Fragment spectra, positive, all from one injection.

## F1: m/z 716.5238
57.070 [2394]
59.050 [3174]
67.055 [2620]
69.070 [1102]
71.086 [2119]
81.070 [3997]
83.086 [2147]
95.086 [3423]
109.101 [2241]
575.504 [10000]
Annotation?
[M+H]+ of PE 34:2, C39H74NO8P (rule-based lipid annotation). Sum composition; the individual chains are not resolved. Retention 9.3 min.
Peaks: 57.070: C4H9+ | 59.050: C3H7O+ | 67.055: C5H7+ | 69.070: C5H9+ | 71.086: C5H11+ | 81.070: C6H9+ | 83.086: C6H11+ | 95.086: C7H11+ | 109.101: C8H13+ | 575.504: C37H67O4+

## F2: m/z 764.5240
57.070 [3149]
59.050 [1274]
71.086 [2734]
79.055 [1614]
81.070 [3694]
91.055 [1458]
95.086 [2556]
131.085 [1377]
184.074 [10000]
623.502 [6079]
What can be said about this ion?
Ion formula C43H75NO8P+; adduct and structure open. Class: Glycerophospholipids. (p = 0.97). Retention 8.6 min.
Peaks: 57.070: C4H9+ | 59.050: C3H7O+ | 71.086: C5H11+ | 79.055: C6H7+ | 81.070: C6H9+ | 91.055: C7H7+ | 95.086: C7H11+ | 131.085: C10H11+ | 184.074: C5H15NO4P+

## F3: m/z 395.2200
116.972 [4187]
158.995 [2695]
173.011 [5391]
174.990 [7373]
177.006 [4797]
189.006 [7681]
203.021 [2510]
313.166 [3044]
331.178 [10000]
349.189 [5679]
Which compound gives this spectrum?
Unassigned. Retention 8.2 min.

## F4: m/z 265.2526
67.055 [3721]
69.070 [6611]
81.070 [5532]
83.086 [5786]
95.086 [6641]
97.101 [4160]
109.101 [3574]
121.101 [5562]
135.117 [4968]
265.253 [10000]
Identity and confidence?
Ion formula C18H33O+; adduct and structure open. (p = 1.00). Retention 7.7 min.
Peaks: 67.055: C5H7+ | 69.070: C5H9+ | 81.070: C6H9+ | 83.086: C6H11+ | 95.086: C7H11+ | 97.101: C7H13+ | 109.101: C8H13+ | 121.101: C9H13+ | 135.117: C10H15+ | 265.253: C18H33O+ precursor

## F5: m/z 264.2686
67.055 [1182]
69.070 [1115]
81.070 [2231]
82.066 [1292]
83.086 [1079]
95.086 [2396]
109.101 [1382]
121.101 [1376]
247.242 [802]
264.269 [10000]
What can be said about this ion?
Ion formula C18H34N+; adduct and structure open. (p = 1.00). Retention 8.6 min.
Peaks: 67.055: C5H7+ | 69.070: C5H9+ | 81.070: C6H9+ | 82.066: C5H8N+ | 83.086: C6H11+ | 95.086: C7H11+ | 109.101: C8H13+ | 121.101: C9H13+ | 247.242: C18H31+ | 264.269: C18H34N+ precursor

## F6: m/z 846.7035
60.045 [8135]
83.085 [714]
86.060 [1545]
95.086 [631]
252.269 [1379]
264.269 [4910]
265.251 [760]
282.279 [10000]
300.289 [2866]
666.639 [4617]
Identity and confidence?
Ion C48H96NO10+, likely [M+H]+ of C48H95NO10; structure open. Class: Sphingolipids. (p = 0.97). Retention 9.1 min.
Peaks: 60.045: C2H6NO+ | 83.085: C6H11+ | 86.060: C4H8NO+ | 95.086: C7H11+ | 252.269: C17H34N+ | 264.269: C18H34N+ | 282.279: C18H36NO+ | 300.289: C18H38NO2+ | 666.639: C42H84NO4+

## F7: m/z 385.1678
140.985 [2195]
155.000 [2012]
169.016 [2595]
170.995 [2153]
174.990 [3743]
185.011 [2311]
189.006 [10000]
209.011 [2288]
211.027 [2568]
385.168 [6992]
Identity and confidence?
No annotation. Retention 7.7 min.

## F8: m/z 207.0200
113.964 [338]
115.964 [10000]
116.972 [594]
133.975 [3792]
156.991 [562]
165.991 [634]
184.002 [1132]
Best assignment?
Unassigned. Retention 9.2 min.

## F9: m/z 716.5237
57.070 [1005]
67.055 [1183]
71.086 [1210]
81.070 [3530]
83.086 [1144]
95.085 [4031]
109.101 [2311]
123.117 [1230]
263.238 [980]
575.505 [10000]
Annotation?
Level 3: PE 34:2 | C39H74NO8P | [M+H]+. Retention 11.7 min.
Peaks: 57.070: C4H9+ | 67.055: C5H7+ | 71.086: C5H11+ | 81.070: C6H9+ | 83.086: C6H11+ | 95.085: C7H11+ | 109.101: C8H13+ | 123.117: C9H15+ | 263.238: C18H31O+ | 575.505: C37H67O4+

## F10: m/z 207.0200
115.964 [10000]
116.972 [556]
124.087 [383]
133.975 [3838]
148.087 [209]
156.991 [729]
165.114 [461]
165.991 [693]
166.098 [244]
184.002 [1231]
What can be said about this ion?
No annotation. Retention 11.7 min.

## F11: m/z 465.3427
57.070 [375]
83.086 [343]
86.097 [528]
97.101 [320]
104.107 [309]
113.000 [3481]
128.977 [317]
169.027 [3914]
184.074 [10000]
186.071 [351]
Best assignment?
Unassigned. Retention 8.8 min.

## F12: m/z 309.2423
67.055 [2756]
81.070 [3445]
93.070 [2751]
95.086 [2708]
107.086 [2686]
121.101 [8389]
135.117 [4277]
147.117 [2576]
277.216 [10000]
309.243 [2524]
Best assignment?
Ion formula C19H33O3+; adduct and structure open. (p = 1.00). Retention 8.1 min.
Peaks: 67.055: C5H7+ | 81.070: C6H9+ | 93.070: C7H9+ | 95.086: C7H11+ | 107.086: C8H11+ | 121.101: C9H13+ | 135.117: C10H15+ | 147.117: C11H15+ | 277.216: C18H29O2+ | 309.243: C19H33O3+ precursor

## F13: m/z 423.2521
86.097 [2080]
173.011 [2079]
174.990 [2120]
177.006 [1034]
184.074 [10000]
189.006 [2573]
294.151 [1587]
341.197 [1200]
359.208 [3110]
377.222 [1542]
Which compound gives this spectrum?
Unassigned. Retention 8.8 min.

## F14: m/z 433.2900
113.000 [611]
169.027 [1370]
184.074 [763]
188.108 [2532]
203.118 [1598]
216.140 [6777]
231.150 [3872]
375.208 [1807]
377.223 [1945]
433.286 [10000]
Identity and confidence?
Not annotated. Retention 8.6 min.

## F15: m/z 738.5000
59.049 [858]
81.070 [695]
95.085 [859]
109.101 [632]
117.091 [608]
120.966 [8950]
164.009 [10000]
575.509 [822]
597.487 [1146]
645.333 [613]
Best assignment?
Ion C39H74NNaO8P+, likely [M+Na]+ of C39H74NO8P; structure open. Class: Glycerophospholipids. (p = 0.94). Retention 11.7 min.
Peaks: 59.049: C3H7O+ | 81.070: C6H9+ | 95.085: C7H11+ | 109.101: C8H13+ | 117.091: C6H13O2+ | 164.009: C2H8NNaO4P+

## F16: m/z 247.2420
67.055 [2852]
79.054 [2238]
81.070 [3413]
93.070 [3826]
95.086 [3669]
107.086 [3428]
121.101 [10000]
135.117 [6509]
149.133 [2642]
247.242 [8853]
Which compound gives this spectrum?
Ion formula C18H31+; adduct and structure open. (p = 1.00). Retention 7.7 min.
Peaks: 67.055: C5H7+ | 79.054: C6H7+ | 81.070: C6H9+ | 93.070: C7H9+ | 95.086: C7H11+ | 107.086: C8H11+ | 121.101: C9H13+ | 135.117: C10H15+ | 149.133: C11H17+ | 247.242: C18H31+ precursor

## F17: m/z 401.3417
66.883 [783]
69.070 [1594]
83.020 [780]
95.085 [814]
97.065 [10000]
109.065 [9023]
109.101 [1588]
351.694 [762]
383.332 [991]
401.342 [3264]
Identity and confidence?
Ion formula C27H45O2+; adduct and structure open. Class: Steroids and steroid derivatives. (p = 1.00). Retention 7.9 min.
Peaks: 69.070: C5H9+ | 95.085: C7H11+ | 97.065: C6H9O+ | 109.065: C7H9O+ | 109.101: C8H13+ | 383.332: C27H43O+ | 401.342: C27H45O2+ precursor

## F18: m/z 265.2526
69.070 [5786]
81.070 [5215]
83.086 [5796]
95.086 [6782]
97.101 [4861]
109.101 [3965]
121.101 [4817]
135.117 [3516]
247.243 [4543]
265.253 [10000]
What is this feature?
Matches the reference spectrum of FA 18:1: C18H34O2, ion [M+H-H2O]+. Retention 8.3 min.
Peaks: 69.070: C5H9+ | 81.070: C6H9+ | 83.086: C6H11+ | 95.086: C7H11+ | 97.101: C7H13+ | 109.101: C8H13+ | 121.101: C9H13+ | 135.117: C10H15+ | 247.243: C18H31+ | 265.253: C18H33O+ precursor

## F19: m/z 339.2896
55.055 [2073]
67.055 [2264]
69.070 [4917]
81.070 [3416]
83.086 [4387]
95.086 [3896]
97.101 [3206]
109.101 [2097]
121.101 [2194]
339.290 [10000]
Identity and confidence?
Ion formula C21H39O3+; adduct and structure open. (p = 1.00). Retention 7.8 min.
Peaks: 55.055: C4H7+ | 67.055: C5H7+ | 69.070: C5H9+ | 81.070: C6H9+ | 83.086: C6H11+ | 95.086: C7H11+ | 97.101: C7H13+ | 109.101: C8H13+ | 121.101: C9H13+ | 339.290: C21H39O3+ precursor

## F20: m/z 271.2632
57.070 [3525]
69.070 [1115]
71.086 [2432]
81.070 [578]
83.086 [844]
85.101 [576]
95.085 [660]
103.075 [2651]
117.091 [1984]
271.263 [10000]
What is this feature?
Ion C17H35O2+, likely [M+H]+ of C17H34O2; structure open. (p = 0.94). Retention 9.2 min.
Peaks: 57.070: C4H9+ | 69.070: C5H9+ | 71.086: C5H11+ | 81.070: C6H9+ | 83.086: C6H11+ | 85.101: C6H13+ | 95.085: C7H11+ | 103.075: C5H11O2+ | 117.091: C6H13O2+ | 271.263: C17H35O2+ precursor
Chance of each structure for C17H34O2 [M+H]+: Methyl hexadecanoate, CCCCCCCCCCCCCCCC(=O)OC (36%) | not listed (64%)

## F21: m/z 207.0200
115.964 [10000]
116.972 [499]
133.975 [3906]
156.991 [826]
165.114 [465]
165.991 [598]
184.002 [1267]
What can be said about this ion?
Not annotated. Retention 10.2 min.

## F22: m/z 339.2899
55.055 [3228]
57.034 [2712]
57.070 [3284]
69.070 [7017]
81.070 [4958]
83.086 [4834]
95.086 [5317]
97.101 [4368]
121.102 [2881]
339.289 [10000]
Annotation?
Ion C21H39O3+, likely [M+H-H2O]+ of C21H40O4; structure open. Class: Glycerolipids. (p = 0.98). Retention 8.3 min.
Peaks: 55.055: C4H7+ | 57.034: C3H5O+ | 57.070: C4H9+ | 69.070: C5H9+ | 81.070: C6H9+ | 83.086: C6H11+ | 95.086: C7H11+ | 97.101: C7H13+ | 121.102: C9H13+ | 339.289: C21H39O3+ precursor

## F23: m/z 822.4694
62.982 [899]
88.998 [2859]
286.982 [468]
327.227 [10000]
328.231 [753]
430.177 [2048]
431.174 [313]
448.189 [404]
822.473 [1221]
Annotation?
Unknown. Retention 7.9 min.

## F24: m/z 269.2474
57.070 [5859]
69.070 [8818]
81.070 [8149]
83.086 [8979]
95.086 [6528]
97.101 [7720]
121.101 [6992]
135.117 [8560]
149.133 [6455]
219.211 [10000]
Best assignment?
Ion formula C17H33O2+; adduct and structure open. Class: Fatty Acyls. (p = 1.00). Retention 8.7 min.
Peaks: 57.070: C4H9+ | 69.070: C5H9+ | 81.070: C6H9+ | 83.086: C6H11+ | 95.086: C7H11+ | 97.101: C7H13+ | 121.101: C9H13+ | 135.117: C10H15+ | 219.211: C16H27+
Chance of each structure for C17H34O3 [M+H-H2O]+: methyl 7-hydroxyhexadecanoate, CCCCCCCCCC(O)CCCCCC(=O)OC (7%) | methyl 10-hydroxyhexadecanoate, CCCCCCC(O)CCCCCCCCC(=O)OC (7%) | methyl 8-hydroxyhexadecanoate, CCCCCCCCC(O)CCCCCCC(=O)OC (6%) | methyl 6-hydroxyhexadecanoate, CCCCCCCCCCC(O)CCCCC(=O)OC (5%) | methyl 9-hydroxyhexadecanoate, CCCCCCCC(O)CCCCCCCC(=O)OC (3%) | not listed (72%)

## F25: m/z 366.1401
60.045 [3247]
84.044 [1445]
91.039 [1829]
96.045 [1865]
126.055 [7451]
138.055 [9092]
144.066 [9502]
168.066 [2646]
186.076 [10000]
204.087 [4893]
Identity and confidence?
Ion formula C14H24NO10+; adduct and structure open. Class: Organooxygen compounds. (p = 1.00). Retention 8.5 min.
Peaks: 60.045: C2H6NO+ | 84.044: C4H6NO+ | 91.039: C3H7O3+ | 96.045: C5H6NO+ | 126.055: C6H8NO2+ | 138.055: C7H8NO2+ | 144.066: C6H10NO3+ | 168.066: C8H10NO3+ | 186.076: C8H12NO4+ | 204.087: C8H14NO5+

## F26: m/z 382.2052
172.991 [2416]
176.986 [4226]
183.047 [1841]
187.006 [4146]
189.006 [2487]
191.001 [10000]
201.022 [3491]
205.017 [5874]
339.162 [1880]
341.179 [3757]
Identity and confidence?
Not annotated. Retention 8.4 min.

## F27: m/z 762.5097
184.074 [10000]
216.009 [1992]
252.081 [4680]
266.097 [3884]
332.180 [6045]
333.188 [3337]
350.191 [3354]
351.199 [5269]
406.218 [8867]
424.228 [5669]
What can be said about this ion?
Precursor ion composition C43H73NO8P+; no structure assigned. Retention 7.8 min.
Peaks: 184.074: C5H15NO4P+ | 252.081: C19H10N+ | 266.097: C20H12N+ | 350.191: C26H24N+ | 351.199: C26H25N+• | 406.218: C29H28NO+

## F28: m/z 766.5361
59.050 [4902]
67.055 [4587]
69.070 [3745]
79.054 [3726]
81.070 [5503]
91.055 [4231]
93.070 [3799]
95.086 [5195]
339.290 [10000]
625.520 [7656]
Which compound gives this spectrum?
phosphatidylethanolamine; PE 38:5; C43H76NO8P; [M+H]+. Retention 9.1 min.
Peaks: 59.050: C3H7O+ | 67.055: C5H7+ | 69.070: C5H9+ | 79.054: C6H7+ | 81.070: C6H9+ | 91.055: C7H7+ | 93.070: C7H9+ | 95.086: C7H11+ | 339.290: C21H39O3+ | 625.520: C41H69O4+

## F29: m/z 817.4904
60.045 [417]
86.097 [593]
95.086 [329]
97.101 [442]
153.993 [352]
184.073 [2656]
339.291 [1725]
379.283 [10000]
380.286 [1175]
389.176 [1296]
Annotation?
No annotation. Retention 7.8 min.

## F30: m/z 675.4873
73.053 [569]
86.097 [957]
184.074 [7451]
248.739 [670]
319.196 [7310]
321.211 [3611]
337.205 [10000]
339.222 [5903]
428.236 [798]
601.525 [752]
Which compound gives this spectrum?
Unassigned. Retention 7.9 min.

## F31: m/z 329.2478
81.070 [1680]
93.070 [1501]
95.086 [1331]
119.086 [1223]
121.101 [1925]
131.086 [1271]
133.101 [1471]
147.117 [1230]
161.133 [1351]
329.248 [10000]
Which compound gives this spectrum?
Ion formula C22H33O2+; adduct and structure open. (p = 1.00). Retention 7.7 min.
Peaks: 81.070: C6H9+ | 93.070: C7H9+ | 95.086: C7H11+ | 119.086: C9H11+ | 121.101: C9H13+ | 131.086: C10H11+ | 133.101: C10H13+ | 147.117: C11H15+ | 161.133: C12H17+ | 329.248: C22H33O2+ precursor

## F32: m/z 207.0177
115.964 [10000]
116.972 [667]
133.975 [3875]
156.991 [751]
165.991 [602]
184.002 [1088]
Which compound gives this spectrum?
Unassigned. Retention 9.7 min.

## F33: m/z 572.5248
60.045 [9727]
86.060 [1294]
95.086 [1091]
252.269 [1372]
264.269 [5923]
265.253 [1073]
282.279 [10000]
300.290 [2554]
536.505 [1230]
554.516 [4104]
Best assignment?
Ion C34H70NO5+, likely [M+H]+ of C34H69NO5; structure open. Class: Sphingolipids. (p = 0.99). Retention 9.2 min.
Peaks: 60.045: C2H6NO+ | 86.060: C4H8NO+ | 95.086: C7H11+ | 252.269: C17H34N+ | 264.269: C18H34N+ | 265.253: C18H33O+ | 282.279: C18H36NO+ | 300.290: C18H38NO2+ | 536.505: C34H66NO3+ | 554.516: C34H68NO4+

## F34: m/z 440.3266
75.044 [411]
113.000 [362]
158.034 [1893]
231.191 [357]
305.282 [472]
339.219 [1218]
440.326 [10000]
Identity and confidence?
No annotation. Retention 8.1 min.

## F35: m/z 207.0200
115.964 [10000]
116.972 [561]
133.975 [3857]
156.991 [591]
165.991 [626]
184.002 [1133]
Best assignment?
Unassigned. Retention 8.2 min.

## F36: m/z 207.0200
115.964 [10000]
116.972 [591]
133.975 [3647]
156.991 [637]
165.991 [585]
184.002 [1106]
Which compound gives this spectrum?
No confident match or formula. Retention 8.7 min.

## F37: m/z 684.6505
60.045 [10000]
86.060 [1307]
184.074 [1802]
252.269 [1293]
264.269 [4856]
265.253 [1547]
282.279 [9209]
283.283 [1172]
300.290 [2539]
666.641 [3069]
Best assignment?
Ion C42H86NO5+, likely [M+H]+ of C42H85NO5; structure open. Class: Sphingolipids. (p = 0.97). Retention 9.1 min.
Peaks: 60.045: C2H6NO+ | 86.060: C4H8NO+ | 252.269: C17H34N+ | 264.269: C18H34N+ | 265.253: C18H33O+ | 282.279: C18H36NO+ | 300.290: C18H38NO2+ | 666.641: C42H84NO4+

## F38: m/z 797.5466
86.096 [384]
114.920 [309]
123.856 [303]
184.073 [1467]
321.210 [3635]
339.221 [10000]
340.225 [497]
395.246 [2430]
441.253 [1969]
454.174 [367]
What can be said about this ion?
No annotation. Retention 7.8 min.

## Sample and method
Species: Mus musculus
Mass spectrometer: Q Exactive
Sample: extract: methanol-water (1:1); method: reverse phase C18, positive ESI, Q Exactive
Data set: ABX 3D Mouse Plates 1-16
